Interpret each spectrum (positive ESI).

{"title": 1, "prec_mz": 331.1650, "charge_state": "1+", "peaks": [[156.0809, 4, "C11H10N+ (C7H13NO4 lost)"], [158.0602, 4], [200.0706, 21, "C12H10NO2+ (C6H13NO2 lost)"], [214.1228, 30, "C14H16NO+ (C4H7NO3 lost)"], [216.1386, 7, "C14H18NO+ (C4H5NO3 lost)"], [230.1178, 13, "C14H16NO2+ (C4H7NO2 lost)"], [243.1492, 71, "C15H19N2O+ (C3H4O3 lost)"], [254.1174, 7, "C16H16NO2+ (C2H7NO2 lost)"], [271.1437, 8, "C16H19N2O2+ (C2H4O2 lost)"], [272.1279, 100, "C16H18NO3+ (C2H5NO lost)"], [285.1594, 28, "C17H21N2O2+ (CH2O2 lost)"], [289.1542, 29, "C16H21N2O3+ (C2H2O lost)"], [313.1538, 8, "C18H21N2O3+ (H2O lost)"], [331.1646, 7, "precursor"]]}
Ion formula C18H23N2O4+; adduct and structure open. (p = 1.00). RT = 195 s

{"title": 2, "prec_mz": 315.1924, "charge_state": "1+", "peaks": [[86.0965, 100, "C5H12N+"], [128.1071, 6, "C7H14NO+ (C8H13NO4 lost)"], [132.1019, 52, "C6H14NO2+ (C9H13NO3 lost)"], [149.0597, 7, "C9H9O2+ (C6H18N2O3 lost)"], [156.1020, 30, "C8H14NO2+ (C7H13NO3 lost)"], [197.1285, 5, "C10H17N2O2+ (C5H10O3 lost)"], [247.1330, 4], [269.1884, 3], [279.1576, 4], [287.1962, 8, "C14H27N2O4+ (CO lost)"], [315.1970, 5]]}
C15H27N2O5+; most likely C15H26N2O5 as [M+H]+. No structure assigned. (p = 0.95). RT = 210 s

{"title": 3, "prec_mz": 279.2163, "charge_state": "1+", "peaks": [[87.0442, 5, "C4H7O2+ (C10H24O3 lost)"], [89.0598, 100, "C4H9O2+ (C10H22O3 lost)"], [101.0962, 10, "C6H13O+ (C8H18O4 lost)"], [131.1068, 9, "C7H15O2+ (C7H16O3 lost)"], [145.1224, 28, "C8H17O2+ (C6H14O3 lost)"], [149.0234, 15], [203.1644, 7, "C11H23O3+ (C3H8O2 lost)"]]}
Ion formula C14H31O5+; adduct and structure open. Likely class: Organooxygen compounds. (p = 1.00). RT = 213 s

{"title": 4, "prec_mz": 402.2598, "charge_state": "1+", "peaks": [[86.0966, 81, "C5H12N+"], [88.0396, 4], [127.0867, 9, "C6H11N2O+"], [132.1020, 5, "C6H14NO2+"], [142.0863, 11, "C7H12NO2+"], [169.0977, 7, "C8H13N2O2+"], [187.1078, 92, "C8H15N2O3+"], [188.1645, 100, "C10H22NO2+"], [215.1028, 16, "C9H15N2O4+ (C10H21NO2 lost)"]]}
C19H36N3O6+; most likely C19H35N3O6 as [M+H]+. No structure assigned. Likely class: Polypeptides. (p = 0.99). RT = 208 s

{"title": 5, "prec_mz": 337.2376, "charge_state": "1+", "peaks": [[95.0856, 40, "C7H11+"], [109.1013, 25, "C8H13+"], [119.0857, 46, "C9H11+"], [133.1014, 28, "C10H13+"], [135.1168, 27, "C10H15+"], [149.1325, 28, "C11H17+ (C9H16O4 lost)"], [161.1326, 25, "C12H17+ (C8H16O4 lost)"], [179.1068, 46, "C11H15O2+ (C9H18O2 lost)"], [187.1481, 29, "C14H19+ (C6H14O4 lost)"], [241.1953, 33, "C18H25+ (C2H8O4 lost)"], [283.2053, 27, "C20H27O+ (3 H2O lost)"], [289.2161, 75, "C19H29O2+ (CH4O2 lost)"], [301.2159, 100, "C20H29O2+ (2 H2O lost)"], [319.2265, 60, "C20H31O3+ (H2O lost)"]]}
Ion formula C20H33O4+; adduct and structure open. (p = 1.00). RT = 196 s

{"title": 6, "prec_mz": 376.2700, "charge_state": "1+", "peaks": [[85.0649, 5, "C5H9O+"], [107.0856, 5, "C8H11+"], [125.0599, 8, "C7H9O2+"], [125.0962, 11, "C8H13O+"], [135.1168, 7, "C10H15+"], [143.0704, 30, "C7H11O3+"], [153.1275, 6, "C10H17O+"], [163.1117, 4, "C11H15O+"], [181.1224, 37, "C11H17O2+ (C8H21NO4 lost)"], [183.1130, 4], [199.1329, 100, "C11H19O3+ (C8H19NO3 lost)"], [217.1437, 38, "C11H21O4+ (C8H17NO2 lost)"], [331.2113, 3]]}
C19H38NO6+; most likely C19H34O6 as [M+NH4]+. No structure assigned. (p = 0.99). RT = 224 s

{"title": 7, "prec_mz": 355.2490, "charge_state": "1+", "peaks": [[95.0857, 30, "C7H11+"], [119.0856, 27, "C9H11+"], [135.1169, 29, "C10H15+"], [149.1327, 35, "C11H17+"], [161.1328, 30, "C12H17+ (C8H18O5 lost)"], [175.1482, 23, "C13H19+ (C7H16O5 lost)"], [179.1069, 35], [179.1432, 60], [241.1950, 27, "C18H25+ (C2H10O5 lost)"], [289.2161, 100, "C19H29O2+ (CH6O3 lost)"], [301.2157, 78, "C20H29O2+ (3 H2O lost)"], [319.2267, 76, "C20H31O3+ (2 H2O lost)"], [337.2373, 47, "C20H33O4+ (H2O lost)"], [355.2483, 34, "precursor"]]}
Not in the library, but it fragments like Lagochilin (CC1CCC2C(C)(CO)C(O)CCC2(C)C12CCC(CO)(CCO)O2) offset by -2.0157 = -H2. Likely C20H34O5, observed as [M+H]+. The link is tentative. RT = 197 s

{"title": 8, "prec_mz": 430.2921, "charge_state": "1+", "peaks": [[84.0445, 6, "C4H6NO+"], [86.0966, 100, "C5H12N+"], [87.1000, 5], [102.0549, 8, "C4H8NO2+"], [129.0658, 12, "C5H9N2O2+"], [170.1179, 6, "C9H16NO2+"], [188.1645, 67, "C10H22NO2+"], [189.1685, 5], [197.1284, 24, "C10H17N2O2+"], [215.1392, 48, "C10H19N2O3+"], [225.1234, 4], [243.1333, 10, "C11H19N2O4+ (C10H21NO2 lost)"]]}
C21H40N3O6+; most likely C21H39N3O6 as [M+H]+. No structure assigned. Likely class: Polypeptides. (p = 0.96). RT = 221 s

{"title": 9, "prec_mz": 558.3519, "charge_state": "1+", "peaks": [[86.0966, 12], [89.0597, 15, "C4H9O2+"], [125.0962, 4, "C8H13O+"], [133.0859, 12, "C6H13O3+"], [140.1433, 6], [174.1273, 3], [215.1281, 100, "C11H19O4+"], [259.1537, 15, "C13H23O5+"], [287.2133, 5], [303.1804, 6, "C15H27O6+"], [347.2086, 5], [391.2365, 3], [523.3080, 6]]}
C25H52NO12+; most likely C25H48O12 as [M+NH4]+. No structure assigned. (p = 0.97). RT = 205 s.
Structure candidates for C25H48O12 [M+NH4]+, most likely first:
  O=C(O)CCCCCCCC(=O)OCCOCCOCCOCCOCCOCCOCCOCCO (in silico) 0.13
  O=C(CCCCCCCC(=O)OCCOCCOCCOCCO)OCCOCCOCCOCCO (in silico) 0.09
  other 0.78

{"title": 10, "prec_mz": 453.2451, "charge_state": "1+", "peaks": [[86.0965, 4, "C5H12N+"], [120.0809, 3, "C8H10N+"], [173.1290, 2, "C8H17N2O2+"], [193.0835, 4, "C7H9N6O+"], [211.0944, 4], [221.1151, 9], [237.1099, 4], [239.1263, 6], [255.1199, 11, "C17H19S+ (C4H15FN6O2 lost)"], [322.1172, 2], [391.2079, 3, "C19H28FN6S+ (C2H6O2 lost)"], [409.2197, 21], [435.2353, 2, "C21H32FN6OS+ (H2O lost)"], [453.2457, 100, "precursor"]]}
Formula only (level 4): C21H33FN6O2S, [M+H]+. RT = 223 s

{"title": 11, "prec_mz": 416.1929, "charge_state": "1+", "peaks": [[86.0966, 7, "C5H12N+"], [116.0707, 64, "C5H10NO2+"], [135.0666, 12, "C6H7N4+"], [163.0613, 6, "C7H7N4O+"], [205.0721, 15, "C9H9N4O2+"], [206.0561, 68, "C9H8N3O3+"], [212.1284, 11, "C11H18NO3+"], [217.0722, 4], [231.1241, 16, "C12H15N4O+ (C8H11NO4 lost)"], [273.1344, 100, "C14H17N4O2+ (C6H9NO3 lost)"], [301.1291, 17, "C15H17N4O3+ (C5H9NO2 lost)"], [416.1928, 41, "precursor"]]}
C20H26N5O5+; most likely C20H25N5O5 as [M+H]+. No structure assigned. Likely class: Carboxylic acids and derivatives. (p = 0.96). RT = 206 s

{"title": 12, "prec_mz": 348.1922, "charge_state": "1+", "peaks": [[200.0706, 16, "C12H10NO2+ (C6H16N2O2 lost)"], [214.1227, 29, "C14H16NO+ (C4H10N2O3 lost)"], [216.1384, 6, "C14H18NO+ (C4H8N2O3 lost)"], [230.1177, 8, "C14H16NO2+ (C4H10N2O2 lost)"], [243.1492, 64, "C15H19N2O+ (C3H7NO3 lost)"], [254.1173, 5, "C16H16NO2+ (C2H10N2O2 lost)"], [271.1437, 7, "C16H19N2O2+ (C2H7NO2 lost)"], [272.1279, 100, "C16H18NO3+ (C2H8N2O lost)"], [285.1594, 33, "C17H21N2O2+ (CH5NO2 lost)"], [289.1542, 51, "C16H21N2O3+ (C2H5NO lost)"], [313.1541, 15, "C18H21N2O3+ (H2O + NH3 lost)"], [331.1650, 44, "C18H23N2O4+ (NH3 lost)"]]}
C18H26N3O4+; most likely C18H22N2O4 as [M+NH4]+. No structure assigned. (p = 0.79). RT = 195 s

{"title": 13, "prec_mz": 235.1310, "charge_state": "1+", "peaks": [[81.0701, 3, "C6H9+ (C6H11NaO3 lost)"], [95.0855, 8, "C7H11+ (C5H9NaO3 lost)"], [105.0695, 3, "C8H9+ (C4H11NaO3 lost)"], [109.0283, 8, "C6H5O2+ (C6H15NaO lost)"], [109.0761, 3], [119.0855, 3, "C9H11+ (C3H9NaO3 lost)"], [133.1009, 5, "C10H13+ (C2H7NaO3 lost)"], [165.1387, 10], [179.1073, 19, "C11H15O2+ (CH5NaO lost)"], [191.1040, 12, "C10H16NaO2+ (C2H4O lost)"], [217.1220, 4], [217.1596, 4], [217.1957, 4], [235.1307, 100, "precursor"]]}
Ion formula C12H20NaO3+; adduct and structure open. This ion alone may not settle the call. (p = 0.94). RT = 200 s

{"title": 14, "prec_mz": 283.1541, "charge_state": "1+", "peaks": [[123.0805, 28, "C8H11O+ (C7H12O4 lost)"], [143.0858, 11, "C11H11+ (C4H12O5 lost)"], [157.1014, 20, "C12H13+ (C3H10O5 lost)"], [159.1169, 16, "C12H15+ (C3H8O5 lost)"], [173.1327, 13, "C13H17+ (C2H6O5 lost)"], [185.0963, 23, "C13H13O+ (C2H10O4 lost)"], [187.1119, 16, "C13H15O+ (C2H8O4 lost)"], [201.1275, 16, "C14H17O+ (CH6O4 lost)"], [205.1223, 23, "C13H17O2+ (C2H6O3 lost)"], [210.1280, 51], [219.1384, 28, "C14H19O2+ (CH2O2 + H2O lost)"], [229.1225, 46, "C15H17O2+ (3 H2O lost)"], [247.1329, 100, "C15H19O3+ (2 H2O lost)"], [265.1433, 60, "C15H21O4+ (H2O lost)"]]}
C15H23O5+; most likely C15H22O5 as [M+H]+. No structure assigned. (p = 0.92). RT = 204 s.
Structure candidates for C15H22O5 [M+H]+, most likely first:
  CC1CC(=CCC(CC(=O)O)CC(=O)O)C(=O)C(C)C1 0.42
  3,4-dimethyl-5-carboxypropyl-2-furanpentanoic acid, Cc1c(CCCCC(=O)O)oc(CCCC(=O)O)c1C 0.05
  artemisinin, CC1CCC2C(C)C(=O)OC3OC4(C)CCC1C32OO4 0.04
  other 0.49

{"title": 15, "prec_mz": 329.1494, "charge_state": "1+", "peaks": [[84.0446, 8, "C4H6NO+"], [128.0342, 57, "C5H6NO3+"], [160.1122, 68, "C11H14N+ (C7H7NO4 lost)"], [196.1121, 38, "C14H14N+ (C4H7NO4 lost)"], [198.0914, 80, "C13H12NO+ (C5H9NO3 lost)"], [223.1232, 66, "C15H15N2+ (C3H6O4 lost)"], [224.1070, 19, "C15H14NO+ (C3H7NO3 lost)"], [225.1389, 38, "C15H17N2+ (C3H4O4 lost)"], [241.1337, 23, "C15H17N2O+ (C3H4O3 lost)"], [267.1490, 27, "C17H19N2O+ (CH2O3 lost)"], [269.1282, 100, "C16H17N2O2+ (C2H4O2 lost)"], [287.1386, 18, "C16H19N2O3+ (C2H2O lost)"], [311.1383, 20, "C18H19N2O3+ (H2O lost)"], [329.1464, 9, "precursor"]]}
C18H21N2O4+; most likely C18H20N2O4 as [M+H]+. No structure assigned. (p = 0.84). RT = 219 s

{"title": 16, "prec_mz": 372.2856, "charge_state": "1+", "peaks": [[86.0966, 100, "C5H12N+"], [132.1022, 3], [146.1175, 13, "C7H16NO2+"], [171.1494, 71, "C9H19N2O+"], [174.1491, 67, "C9H20NO2+ (C10H18N2O2 lost)"], [195.1133, 3], [199.1444, 33, "C10H19N2O2+ (C9H19NO2 lost)"], [199.1807, 54, "C11H23N2O+ (C8H15NO3 lost)"], [227.1755, 24, "C12H23N2O2+ (C7H15NO2 lost)"], [253.0797, 3], [259.2003, 6], [273.2175, 4]]}
C19H38N3O4+; most likely C19H37N3O4 as [M+H]+. No structure assigned. Likely class: Polypeptides. (p = 0.99). RT = 209 s

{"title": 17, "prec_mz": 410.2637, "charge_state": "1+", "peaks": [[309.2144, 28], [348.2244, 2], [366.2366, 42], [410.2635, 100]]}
No annotation. RT = 210 s

{"title": 18, "prec_mz": 357.2281, "charge_state": "1+", "peaks": [[95.0855, 24, "C7H11+"], [107.0856, 25, "C8H11+"], [123.0805, 24, "C8H11O+"], [125.0599, 38, "C7H9O2+"], [125.0963, 24, "C8H13O+"], [135.1168, 33, "C10H15+"], [141.0910, 52, "C8H13O2+"], [143.0704, 58, "C7H11O3+"], [153.1275, 29, "C10H17O+"], [181.1224, 100, "C11H17O2+ (C8H16O4 lost)"], [185.0708, 25], [199.1330, 74, "C11H19O3+ (C8H14O3 lost)"], [283.1534, 23, "C15H23O5+ (C4H10O lost)"], [339.2167, 47, "C19H31O5+ (H2O lost)"]]}
Ion formula C19H33O6+; adduct and structure open. (p = 0.99). RT = 211 s

{"title": 19, "prec_mz": 341.1241, "charge_state": "1+", "peaks": [[84.0445, 5, "C4H6NO+"], [86.0966, 11], [120.0803, 4], [141.0895, 4], [143.0704, 4], [167.0609, 6, "C11H7N2+ (C6H10N2O4 lost)"], [185.0712, 100, "C11H9N2O+ (C6H8N2O3 lost)"], [212.0819, 61, "C12H10N3O+ (C5H7NO3 lost)"], [213.0459, 3], [213.0660, 91, "C12H9N2O2+ (C5H8N2O2 lost)"], [257.8047, 3], [295.1186, 16, "C16H15N4O2+ (CH2O2 lost)"], [324.0978, 80, "C17H14N3O4+ (NH3 lost)"], [341.1243, 81, "precursor"]]}
C17H17N4O4+; most likely C17H16N4O4 as [M+H]+. No structure assigned. Likely class: Carboxylic acids and derivatives. (p = 0.98). RT = 198 s.
Structure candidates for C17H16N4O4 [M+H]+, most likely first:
  NC(=O)CCC(NC(=O)c1cc2c(cn1)[nH]c1ccccc12)C(=O)O 0.11
  NC(=O)CCC(NC(=O)c1nccc2c1[nH]c1ccccc12)C(=O)O (in silico) 0.09
  other 0.80

{"title": 20, "prec_mz": 326.1495, "charge_state": "1+", "peaks": [[211.1232, 6, "C14H15N2+ (C4H5NO3 lost)"], [234.0787, 4], [238.1340, 9, "C15H16N3+ (C3H4O3 lost)"], [249.1022, 23, "C16H13N2O+ (C2H7NO2 lost)"], [267.1126, 100, "C16H15N2O2+ (C2H5NO lost)"], [284.1391, 3], [326.1496, 22, "precursor"]]}
Best ion formula, uncertain: C18H20N3O3+. (p = 0.84). RT = 212 s

{"title": 21, "prec_mz": 416.2752, "charge_state": "1+", "peaks": [[86.0965, 100, "C5H12N+"], [132.1020, 4, "C6H14NO2+"], [141.1022, 7, "C7H13N2O+"], [156.1020, 4, "C8H14NO2+"], [176.0704, 8, "C10H10NO2+"], [183.1128, 9, "C9H15N2O2+"], [188.1645, 81, "C10H22NO2+"], [200.1358, 6], [201.1233, 78, "C9H17N2O3+"], [229.1187, 16, "C10H17N2O4+ (C10H21NO2 lost)"], [273.1227, 9]]}
C20H38N3O6+; most likely C20H37N3O6 as [M+H]+. No structure assigned. Likely class: Polypeptides. (p = 0.98). RT = 223 s

{"title": 22, "prec_mz": 184.1698, "charge_state": "1+", "peaks": [[81.0701, 17, "C6H9+ (C5H13NO lost)"], [83.0857, 57, "C6H11+ (C5H11NO lost)"], [93.0699, 16, "C7H9+ (C4H13NO lost)"], [97.0649, 17, "C6H9O+ (C5H13N lost)"], [100.0757, 17, "C5H10NO+ (C6H12 lost)"], [107.0855, 18, "C8H11+ (C3H11NO lost)"], [109.1012, 15, "C8H13+ (C3H9NO lost)"], [111.0807, 15, "C7H11O+ (C4H11N lost)"], [114.0915, 20, "C6H12NO+ (C5H10 lost)"], [121.1012, 18, "C9H13+ (C2H9NO lost)"], [125.1325, 15, "C9H17+ (C2H5NO lost)"], [149.1325, 75, "C11H17+ (H2O + NH3 lost)"], [167.1431, 62, "C11H19O+ (NH3 lost)"], [184.1694, 100, "precursor"]]}
Ion formula C11H22NO+; adduct and structure open. (p = 1.00). RT = 204 s

{"title": 23, "prec_mz": 255.1956, "charge_state": "1+", "peaks": [[81.0702, 20, "C6H9+ (C9H18O3 lost)"], [95.0857, 18, "C7H11+ (C8H16O3 lost)"], [105.0700, 10, "C8H9+ (C7H18O3 lost)"], [107.0856, 12, "C8H11+ (C7H16O3 lost)"], [119.0856, 10, "C9H11+ (C6H16O3 lost)"], [121.1013, 16, "C9H13+ (C6H14O3 lost)"], [123.0806, 11, "C8H11O+ (C7H16O2 lost)"], [123.1169, 18, "C9H15+ (C6H12O3 lost)"], [127.0756, 11, "C7H11O2+ (C8H16O lost)"], [147.1169, 34], [165.1273, 22, "C11H17O+ (C4H10O2 lost)"], [209.1288, 13], [237.1850, 100, "C15H25O2+ (H2O lost)"], [255.1951, 40, "precursor"]]}
Ion formula C15H27O3+; adduct and structure open. (p = 0.99). RT = 197 s.
Structure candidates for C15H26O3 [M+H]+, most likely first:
  4-hydroxybut-2-enyl undec-10-enoate, C=CCCCCCCCCC(=O)OCC=CCO 0.30
  other 0.70

{"title": 24, "prec_mz": 378.2364, "charge_state": "1+", "peaks": [[86.0603, 20, "C4H8NO+"], [86.0966, 10, "C5H12N+"], [120.0808, 12, "C8H10N+"], [136.0426, 5], [189.0770, 5, "C9H12NNaO2+•"], [209.0901, 3, "C8H14N2NaO3+ (C10H19NO lost)"], [233.1653, 5, "C14H21N2O+ (C4H12NNaO3 lost)"], [265.1546, 4, "C14H21N2O3+ (C4H12NNaO lost)"], [274.1337, 3], [291.1605, 2], [322.1733, 3, "C14H25N3NaO4+ (C4H8 lost)"], [333.1709, 4], [360.2238, 6], [378.2365, 100, "precursor"]]}
C18H33N3NaO4+; most likely C18H33N3O4 as [M+Na]+. No structure assigned. Likely class: Polypeptides. This ion alone may not settle the call. (p = 0.91). RT = 194 s

{"title": 25, "prec_mz": 420.2963, "charge_state": "1+", "peaks": [[86.0964, 15], [120.0807, 18], [125.0599, 16, "C7H9O2+"], [125.0961, 14, "C8H13O+"], [135.1169, 16, "C10H15+"], [141.0910, 26, "C8H13O2+"], [143.0702, 42, "C7H11O3+"], [174.1276, 18, "C12H16N+"], [181.1223, 65, "C11H17O2+"], [199.1328, 100, "C11H19O3+"], [217.1440, 22, "C11H21O4+"], [283.1535, 22], [339.2168, 56, "C19H31O5+ (C2H11NO2 lost)"], [357.2277, 29, "C19H33O6+ (C2H9NO lost)"]]}
Ion formula C21H42NO7+; adduct and structure open. (p = 0.91). RT = 211 s

{"title": 26, "prec_mz": 329.1496, "charge_state": "1+", "peaks": [[83.0493, 100, "C5H7O+"], [159.0917, 4], [201.1022, 4], [212.1071, 26, "C14H14NO+ (C4H7NO3 lost)"], [214.1227, 3], [228.1021, 17, "C14H14NO2+ (C4H7NO2 lost)"], [241.1336, 39, "C15H17N2O+ (C3H4O3 lost)"], [252.1018, 4], [269.1283, 4, "C16H17N2O2+ (C2H4O2 lost)"], [270.1122, 92, "C16H16NO3+ (C2H5NO lost)"], [283.1437, 31, "C17H19N2O2+ (CH2O2 lost)"], [287.1385, 15, "C16H19N2O3+ (C2H2O lost)"], [311.1385, 3], [329.1497, 14, "precursor"]]}
Ion formula C18H21N2O4+; adduct and structure open. Likely class: Carboxylic acids and derivatives. Possibly formed in the source. (p = 1.00). RT = 195 s

{"title": 27, "prec_mz": 285.0755, "charge_state": "1+", "peaks": [[126.1277, 5], [183.0809, 4, "C13H11O+ (C3H2O4 lost)"], [186.1492, 4], [197.0596, 10, "C13H9O2+ (C3H4O3 lost)"], [201.0547, 9, "C12H9O3+ (C4H4O2 lost)"], [211.0392, 32, "C13H7O3+ (C3H6O2 lost)"], [211.0748, 16, "C14H11O2+ (C2H2O3 lost)"], [239.0703, 100, "C15H11O3+ (CH2O2 lost)"], [267.0646, 10, "C16H11O4+ (H2O lost)"], [285.0753, 20, "precursor"]]}
C16H13O5+; most likely C16H12O5 as [M+H]+. No structure assigned. (p = 0.73). RT = 213 s

{"title": 28, "prec_mz": 342.1089, "charge_state": "1+", "peaks": [[157.0975, 9], [167.0598, 6, "C11H7N2+ (C6H9NO5 lost)"], [185.0710, 94, "C11H9N2O+ (C6H7NO4 lost)"], [212.0819, 16, "C12H10N3O+ (C5H6O4 lost)"], [213.0660, 89, "C12H9N2O2+ (C5H7NO3 lost)"], [225.1601, 14], [243.0763, 3], [278.0926, 5, "C16H12N3O2+ (CH2O2 + H2O lost)"], [296.1024, 81, "C16H14N3O3+ (CH2O2 lost)"], [324.0977, 27, "C17H14N3O4+ (H2O lost)"], [342.1086, 100, "precursor"]]}
C17H16N3O5+; most likely C17H15N3O5 as [M+H]+. No structure assigned. Likely class: Carboxylic acids and derivatives. (p = 0.99). RT = 218 s.
Structure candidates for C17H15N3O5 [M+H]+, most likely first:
  O=C(O)CCC(NC(=O)c1nccc2c1[nH]c1ccccc12)C(=O)O (in silico) 0.14
  O=C(O)CCC(NC(=O)c1cc2c(cn1)[nH]c1ccccc12)C(=O)O (in silico) 0.09
  other 0.77

{"title": 29, "prec_mz": 358.2704, "charge_state": "1+", "peaks": [[86.0966, 89, "C5H12N+"], [132.1021, 5, "C6H14NO2+"], [143.1180, 29, "C7H15N2O+"], [157.1337, 28, "C8H17N2O+"], [171.1131, 21, "C8H15N2O2+ (C10H21NO2 lost)"], [174.1490, 15, "C9H20NO2+ (C9H16N2O2 lost)"], [185.0706, 5], [185.1284, 8, "C9H17N2O2+ (C9H19NO2 lost)"], [188.1645, 100, "C10H22NO2+ (C8H14N2O2 lost)"], [259.2016, 21, "C13H27N2O3+ (C5H9NO lost)"], [266.0915, 4], [284.1021, 4], [294.0869, 46], [340.0930, 37]]}
C18H36N3O4+; most likely C18H35N3O4 as [M+H]+. No structure assigned. Likely class: Polypeptides. (p = 0.95). RT = 207 s

{"title": 30, "prec_mz": 511.2549, "charge_state": "1+", "peaks": [[130.0651, 12, "C9H8N+"], [227.1181, 73, "C14H15N2O+"], [229.1548, 12, "C11H21N2O3+"], [255.1127, 100, "C15H15N2O2+"], [283.1073, 38, "C16H15N2O3+"], [380.1602, 5, "C21H22N3O4+ (C6H13NO2 lost)"]]}
C27H35N4O6+; most likely C27H34N4O6 as [M+H]+. No structure assigned. (p = 0.95). RT = 208 s

{"title": 31, "prec_mz": 197.1171, "charge_state": "1+", "peaks": [[83.0493, 100, "C5H7O+ (C6H10O2 lost)"], [123.0805, 14, "C8H11O+ (C3H6O2 lost)"], [133.1012, 3], [151.1119, 7, "C10H15O+ (CH2O2 lost)"], [161.0963, 3], [179.1068, 4, "C11H15O2+ (H2O lost)"], [197.1170, 45, "precursor"]]}
Ion formula C11H17O3+; adduct and structure open. (p = 0.97). RT = 216 s

{"title": 32, "prec_mz": 516.3779, "charge_state": "1+", "peaks": [[75.0443, 49, "C3H7O2+"], [86.0965, 25], [89.0600, 11, "C4H9O2+"], [99.0807, 6, "C6H11O+"], [115.0754, 16, "C6H11O2+"], [117.0912, 31, "C6H13O2+"], [133.0860, 100, "C6H13O3+"], [173.1173, 18, "C9H17O3+"], [174.1491, 11, "C9H20NO2+"], [175.1330, 13, "C9H19O3+"], [191.1278, 32, "C9H19O4+"], [231.1576, 10], [307.2120, 11], [499.3506, 10]]}
Ion formula C24H54NO10+; adduct and structure open. (p = 0.96). RT = 202 s

{"title": 33, "prec_mz": 209.1537, "charge_state": "1+", "peaks": [[81.0701, 21, "C6H9+ (C7H12O2 lost)"], [84.9599, 8], [85.0650, 7, "C5H9O+ (C8H12O lost)"], [91.0544, 5, "C7H7+ (C6H14O2 lost)"], [93.0700, 8, "C7H9+ (C6H12O2 lost)"], [95.0856, 30, "C7H11+ (C6H10O2 lost)"], [107.0856, 9, "C8H11+ (C5H10O2 lost)"], [111.0803, 6, "C7H11O+ (C6H10O lost)"], [121.1013, 5, "C9H13+ (C4H8O2 lost)"], [131.0856, 22, "C10H11+ (C3H10O2 lost)"], [163.1483, 36, "C12H19+ (CH2O2 lost)"], [173.1326, 100, "C13H17+ (2 H2O lost)"], [191.1431, 73, "C13H19O+ (H2O lost)"], [209.1536, 19, "precursor"]]}
Ion formula C13H21O2+; adduct and structure open. (p = 1.00). RT = 210 s

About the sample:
Organism or sample type: Amycolatopsis
Mass spectrometer: Q-Exactive
Preparation in this study: Cell culture extracts analysed by LC-MS/MS on a Q-Exactive instrument.
Study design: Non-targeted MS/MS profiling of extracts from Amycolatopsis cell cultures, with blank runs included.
Material: cell culture extract
Method: Q-Exactive LC-MS/MS
Project: Amycolatopsis Extracts
Repository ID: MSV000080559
